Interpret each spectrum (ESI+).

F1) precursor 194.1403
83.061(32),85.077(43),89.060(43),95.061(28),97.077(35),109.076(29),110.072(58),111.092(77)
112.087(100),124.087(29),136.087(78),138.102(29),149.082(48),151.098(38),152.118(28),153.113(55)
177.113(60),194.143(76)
No confident match or formula. Elutes at 6.7 min.

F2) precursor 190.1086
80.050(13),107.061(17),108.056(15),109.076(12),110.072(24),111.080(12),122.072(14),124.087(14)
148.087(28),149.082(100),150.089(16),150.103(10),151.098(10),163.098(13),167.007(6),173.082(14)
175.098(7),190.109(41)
Composition C9H12N5+; not identified further. Elutes at 6.8 min.
Assigned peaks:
190.109 = C9H12N5+ precursor
173.082 = C9H9N4+ loss of NH3
163.098 = C8H11N4+ loss of HCN
151.098 = C7H11N4+ loss of C2HN
150.103 = C8H12N3+ loss of CN2
149.082 = C7H9N4+ loss of C2H3N
148.087 = C8H10N3+ loss of CH2N2
124.087 = C6H10N3+ loss of C3H2N2
122.072 = C6H8N3+ loss of C3H4N2
110.072 = C5H8N3+ loss of C4H4N2
109.076 = C6H9N2+ loss of C3H3N3
108.056 = C5H6N3+ loss of C4H6N2
107.061 = C6H7N2+ loss of C3H5N3
80.050 = C5H6N+

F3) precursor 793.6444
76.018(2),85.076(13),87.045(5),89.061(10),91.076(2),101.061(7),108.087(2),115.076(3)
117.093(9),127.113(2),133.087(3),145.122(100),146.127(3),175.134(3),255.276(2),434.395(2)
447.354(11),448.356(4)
Not annotated. Elutes at 6.9 min.

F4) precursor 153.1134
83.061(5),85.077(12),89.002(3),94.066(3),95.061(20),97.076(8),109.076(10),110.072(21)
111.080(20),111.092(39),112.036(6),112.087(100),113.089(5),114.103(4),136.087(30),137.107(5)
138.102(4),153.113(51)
Composition C7H13N4+; not identified further. Elutes at 6.9 min.
Assigned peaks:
153.113 = C7H13N4+ precursor
136.087 = C7H10N3+ loss of NH3
114.103 = C5H12N3+ loss of C2HN
112.087 = C5H10N3+ loss of C2H3N
111.092 = C6H11N2+ loss of CH2N2
110.072 = C5H8N3+ loss of C2H5N
109.076 = C6H9N2+ loss of CH4N2
97.076 = C5H9N2+ loss of C2H4N2
95.061 = C5H7N2+ loss of C2H6N2
85.077 = C4H9N2+ loss of C3H4N2
83.061 = C4H7N2+ loss of C3H6N2

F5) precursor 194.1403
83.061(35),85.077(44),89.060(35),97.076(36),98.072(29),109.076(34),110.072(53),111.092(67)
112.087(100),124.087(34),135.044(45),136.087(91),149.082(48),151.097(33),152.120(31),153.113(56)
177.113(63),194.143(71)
No annotation. Elutes at 6.9 min.

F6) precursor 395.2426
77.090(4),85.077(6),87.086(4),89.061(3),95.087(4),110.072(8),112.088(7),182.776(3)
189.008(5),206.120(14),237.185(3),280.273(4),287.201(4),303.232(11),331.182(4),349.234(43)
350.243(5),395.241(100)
No annotation. Elutes at 7.0 min.

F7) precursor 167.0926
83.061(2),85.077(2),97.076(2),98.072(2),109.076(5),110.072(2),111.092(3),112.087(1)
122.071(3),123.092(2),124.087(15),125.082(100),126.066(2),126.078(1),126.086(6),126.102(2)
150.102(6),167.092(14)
Likely formula C7H10N4O ([M+H]+, ion C7H11N4O+). Likely class: Organonitrogen compounds. Elutes at 7.0 min.
Candidates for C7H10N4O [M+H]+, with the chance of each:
6% CC(=O)Nc1nc(C)nc(C)n1 (in silico)
5% CC(=O)Nc1nnc(C)c(C)n1 (in silico)
4% N-[6-(methylamino)pyrimidin-4-yl]acetamide, CNc1cc(NC(C)=O)ncn1
85% something else
Assigned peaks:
167.092 = C7H11N4O+ precursor
125.082 = C5H9N4+ loss of C2H2O
124.087 = C6H10N3+ loss of HNCO
109.076 = C6H9N2+ loss of CH2N2O

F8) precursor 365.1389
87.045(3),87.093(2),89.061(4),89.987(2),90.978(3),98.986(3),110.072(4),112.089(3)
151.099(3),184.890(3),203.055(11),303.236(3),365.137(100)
Unassigned. Elutes at 7.2 min.

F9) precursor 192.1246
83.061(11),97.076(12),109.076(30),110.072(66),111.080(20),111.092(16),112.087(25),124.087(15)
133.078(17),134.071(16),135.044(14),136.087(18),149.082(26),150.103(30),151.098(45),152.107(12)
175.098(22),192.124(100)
Composition C9H14N5+; not identified further. Elutes at 7.2 min.
Assigned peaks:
192.124 = C9H14N5+ precursor
175.098 = C9H11N4+ loss of NH3
152.107 = C7H12N4+•
151.098 = C7H11N4+ loss of C2H3N
150.103 = C8H12N3+ loss of CH2N2
149.082 = C7H9N4+ loss of C2H5N
136.087 = C7H10N3+ loss of C2H4N2
134.071 = C7H8N3+ loss of C2H6N2
124.087 = C6H10N3+ loss of C3H4N2
112.087 = C5H10N3+ loss of C4H4N2
111.092 = C6H11N2+ loss of C3H3N3
110.072 = C5H8N3+ loss of C4H6N2
109.076 = C6H9N2+ loss of C3H5N3
97.076 = C5H9N2+ loss of C4H5N3
83.061 = C4H7N2+

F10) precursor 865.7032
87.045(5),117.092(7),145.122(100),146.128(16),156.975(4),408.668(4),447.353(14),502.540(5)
Not annotated. Elutes at 7.4 min.

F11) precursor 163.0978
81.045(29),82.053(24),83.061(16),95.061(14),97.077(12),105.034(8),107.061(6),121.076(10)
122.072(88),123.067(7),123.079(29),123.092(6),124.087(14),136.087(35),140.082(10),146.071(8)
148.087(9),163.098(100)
Composition C8H11N4+; not identified further. Elutes at 7.4 min.
Assigned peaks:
163.098 = C8H11N4+ precursor
146.071 = C8H8N3+ loss of NH3
136.087 = C7H10N3+ loss of HCN
124.087 = C6H10N3+ loss of C2HN
122.072 = C6H8N3+ loss of C2H3N
121.076 = C7H9N2+ loss of CH2N2
107.061 = C6H7N2+ loss of C2H4N2
97.077 = C5H9N2+ loss of C3H2N2
95.061 = C5H7N2+ loss of C3H4N2
83.061 = C4H7N2+ loss of C4H4N2
81.045 = C4H5N2+ loss of C4H6N2

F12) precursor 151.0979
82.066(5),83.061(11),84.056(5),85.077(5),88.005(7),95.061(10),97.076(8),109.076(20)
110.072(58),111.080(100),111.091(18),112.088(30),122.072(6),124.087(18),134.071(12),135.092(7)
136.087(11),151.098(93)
Composition C7H11N4+; not identified further. Elutes at 7.4 min.
Assigned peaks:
151.098 = C7H11N4+ precursor
134.071 = C7H8N3+ loss of NH3
124.087 = C6H10N3+ loss of HCN
122.072 = C6H8N3+ loss of CH3N
112.088 = C5H10N3+ loss of C2HN
111.091 = C6H11N2+ loss of CN2
110.072 = C5H8N3+ loss of C2H3N
109.076 = C6H9N2+ loss of CH2N2
97.076 = C5H9N2+ loss of C2H2N2
95.061 = C5H7N2+ loss of C2H4N2
85.077 = C4H9N2+ loss of C3H2N2
84.056 = C3H6N3+ loss of C4H5N
83.061 = C4H7N2+ loss of C3H4N2
82.066 = C5H8N+ loss of C2H3N3

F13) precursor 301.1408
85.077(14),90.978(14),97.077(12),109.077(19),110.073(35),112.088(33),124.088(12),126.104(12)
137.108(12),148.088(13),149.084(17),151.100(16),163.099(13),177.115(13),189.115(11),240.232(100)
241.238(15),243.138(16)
No annotation. Elutes at 7.6 min.

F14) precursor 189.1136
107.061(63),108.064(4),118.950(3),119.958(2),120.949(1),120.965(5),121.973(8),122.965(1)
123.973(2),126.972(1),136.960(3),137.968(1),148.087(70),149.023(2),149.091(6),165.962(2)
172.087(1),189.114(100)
Composition C10H13N4+; not identified further. Elutes at 7.8 min.
Assigned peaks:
189.114 = C10H13N4+ precursor
148.087 = C8H10N3+ loss of C2H3N
107.061 = C6H7N2+ loss of C4H6N2

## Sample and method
Study organism: Homo sapiens
Instrument: Q Exactive
Preparation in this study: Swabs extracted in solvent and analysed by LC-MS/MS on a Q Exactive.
Run details: material: car surface swab; area: driver
Study: MS Group 3 through 3
Keywords: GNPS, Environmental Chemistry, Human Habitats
